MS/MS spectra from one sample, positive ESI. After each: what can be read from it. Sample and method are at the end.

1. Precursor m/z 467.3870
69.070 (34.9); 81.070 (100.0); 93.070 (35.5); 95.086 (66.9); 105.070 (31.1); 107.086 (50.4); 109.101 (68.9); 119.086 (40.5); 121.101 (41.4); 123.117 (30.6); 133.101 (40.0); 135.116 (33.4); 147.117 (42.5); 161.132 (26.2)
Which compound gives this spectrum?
C32H51O2+; most likely C32H50O2 as [M+H]+. No structure assigned. Likely class: Prenol lipids. Retention 9.9 min.
Peak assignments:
  69.070 C5H9+
  81.070 C6H9+
  93.070 C7H9+
  95.086 C7H11+
  105.070 C8H9+
  107.086 C8H11+
  109.101 C8H13+
  119.086 C9H11+
  121.101 C9H13+
  123.117 C9H15+
  133.101 C10H13+
  135.116 C10H15+
  147.117 C11H15+
  161.132 C12H17+

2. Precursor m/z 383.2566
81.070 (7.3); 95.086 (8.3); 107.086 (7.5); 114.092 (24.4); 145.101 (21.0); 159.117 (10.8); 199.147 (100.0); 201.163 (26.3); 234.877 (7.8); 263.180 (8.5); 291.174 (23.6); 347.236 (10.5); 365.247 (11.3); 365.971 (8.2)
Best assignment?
Composition C25H35O3+; not identified further. Retention 10.0 min.
Peak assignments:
  81.070 C6H9+
  95.086 C7H11+
  107.086 C8H11+
  145.101 C11H13+
  159.117 C12H15+
  199.147 C15H19+
  201.163 C15H21+
  263.180 C20H23+
  347.236 C25H31O+ loss of 2 H2O
  365.247 C25H33O2+ loss of H2O

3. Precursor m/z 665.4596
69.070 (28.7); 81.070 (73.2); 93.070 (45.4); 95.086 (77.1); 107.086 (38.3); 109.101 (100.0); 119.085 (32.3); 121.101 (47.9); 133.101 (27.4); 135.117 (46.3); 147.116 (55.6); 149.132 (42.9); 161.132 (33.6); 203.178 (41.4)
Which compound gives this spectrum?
Composition C38H65O9+; not identified further. Retention 10.0 min.
Peak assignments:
  69.070 C5H9+
  81.070 C6H9+
  93.070 C7H9+
  95.086 C7H11+
  107.086 C8H11+
  109.101 C8H13+
  119.085 C9H11+
  121.101 C9H13+
  133.101 C10H13+
  135.117 C10H15+
  147.116 C11H15+
  149.132 C11H17+
  161.132 C12H17+
  203.178 C15H23+

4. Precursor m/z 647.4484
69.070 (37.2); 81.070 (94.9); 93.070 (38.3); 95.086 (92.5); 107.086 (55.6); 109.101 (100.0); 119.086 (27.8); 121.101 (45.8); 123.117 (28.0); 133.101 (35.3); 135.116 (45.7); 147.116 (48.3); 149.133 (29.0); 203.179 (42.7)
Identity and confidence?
Composition C38H63O8+; not identified further. This ion alone may not settle the call. Retention 10.0 min.
Peak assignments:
  69.070 C5H9+
  81.070 C6H9+
  93.070 C7H9+
  95.086 C7H11+
  107.086 C8H11+
  109.101 C8H13+
  119.086 C9H11+
  121.101 C9H13+
  123.117 C9H15+
  133.101 C10H13+
  135.116 C10H15+
  147.116 C11H15+
  149.133 C11H17+
  203.179 C15H23+

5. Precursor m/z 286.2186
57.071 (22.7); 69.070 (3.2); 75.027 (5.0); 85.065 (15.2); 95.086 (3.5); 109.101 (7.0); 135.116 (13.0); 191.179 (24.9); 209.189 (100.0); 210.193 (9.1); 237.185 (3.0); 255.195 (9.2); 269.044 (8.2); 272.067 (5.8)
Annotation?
Level 4: C16H32NOS+. Retention 10.0 min.
Peak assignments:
  57.071 C4H9+
  75.027 C3H7S+
  85.065 C5H9O+
  109.101 C8H13+
  135.116 C10H15+
  191.179 C14H23+ loss of C2H9NOS
  209.189 C14H25O+ loss of C2H7NS

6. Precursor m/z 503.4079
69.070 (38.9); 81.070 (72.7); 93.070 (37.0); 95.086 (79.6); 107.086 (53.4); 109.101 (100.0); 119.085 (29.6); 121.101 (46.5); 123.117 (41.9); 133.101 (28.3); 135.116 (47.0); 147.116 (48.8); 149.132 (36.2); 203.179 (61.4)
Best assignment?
Composition C32H55O4+; not identified further. Likely class: Prenol lipids. Retention 10.0 min.
Peak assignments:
  69.070 C5H9+
  81.070 C6H9+
  93.070 C7H9+
  95.086 C7H11+
  107.086 C8H11+
  109.101 C8H13+
  119.085 C9H11+
  121.101 C9H13+
  123.117 C9H15+
  133.101 C10H13+
  135.116 C10H15+
  147.116 C11H15+
  149.132 C11H17+
  203.179 C15H23+

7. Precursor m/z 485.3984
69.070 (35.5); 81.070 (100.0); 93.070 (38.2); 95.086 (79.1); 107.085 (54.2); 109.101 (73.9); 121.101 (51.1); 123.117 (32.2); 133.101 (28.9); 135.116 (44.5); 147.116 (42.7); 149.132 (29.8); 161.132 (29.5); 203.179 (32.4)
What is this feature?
C32H53O3+; most likely C32H52O3 as [M+H]+. No structure assigned. Likely class: Prenol lipids. Retention 10.1 min.
Possible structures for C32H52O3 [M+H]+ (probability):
  0.07 CC(=O)OC1CCC2(C)C(CCC3(C)C2CCC2C4C5OCC4(CCC5(C)C)CCC23C)C1(C)C
  0.06 CC(=O)OC1CCC2(C)C3=C(CCC2C1(C)C)C1(C)CCC(C(C)CCC(=O)C(C)C)C1(C)CC3
  0.03 CC(=O)OC1CCC23CC24CCC2(C)C(C(C)CCC(=O)C(C)C)CCC2(C)C4CCC3C1(C)C
  0.03 CC(=O)OC1CC(C)(C)C2CCC3(C)C(CCC4C5C6OCC5(CCC6(C)C)CCC43C)C2(C)C1
  0.81 none of these
Peak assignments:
  69.070 C5H9+
  81.070 C6H9+
  93.070 C7H9+
  95.086 C7H11+
  107.085 C8H11+
  109.101 C8H13+
  121.101 C9H13+
  123.117 C9H15+
  133.101 C10H13+
  135.116 C10H15+
  147.116 C11H15+
  149.132 C11H17+
  161.132 C12H17+
  203.179 C15H23+

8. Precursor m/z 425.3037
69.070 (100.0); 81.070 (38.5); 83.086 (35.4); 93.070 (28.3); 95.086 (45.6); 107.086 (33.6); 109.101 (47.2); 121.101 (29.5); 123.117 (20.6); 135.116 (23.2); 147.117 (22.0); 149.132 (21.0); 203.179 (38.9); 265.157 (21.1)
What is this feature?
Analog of Ergosterol peroxide (CC(C)C(C)C=CC(C)C1CCC2C1(C)CCC1C23C=CC2(CC(O)CCC12C)OO3); mass difference -4.0313, -H4. Likely C28H40O3, observed as [M+H]+. Treat the relationship as a lead only. Retention 10.1 min.
Peak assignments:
  69.070 C5H9+
  81.070 C6H9+
  83.086 C6H11+
  93.070 C7H9+
  95.086 C7H11+
  107.086 C8H11+
  109.101 C8H13+
  121.101 C9H13+
  123.117 C9H15+
  135.116 C10H15+
  147.117 C11H15+
  149.132 C11H17+
  265.157 C19H21O+

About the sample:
Organisms in the study include: Bacteria, Fungi
Mass spectrometer: Q Exactive Plus
Material: building material coupon swab
Setting: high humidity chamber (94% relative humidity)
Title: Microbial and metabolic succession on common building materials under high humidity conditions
Keywords: metabolomics, built environment
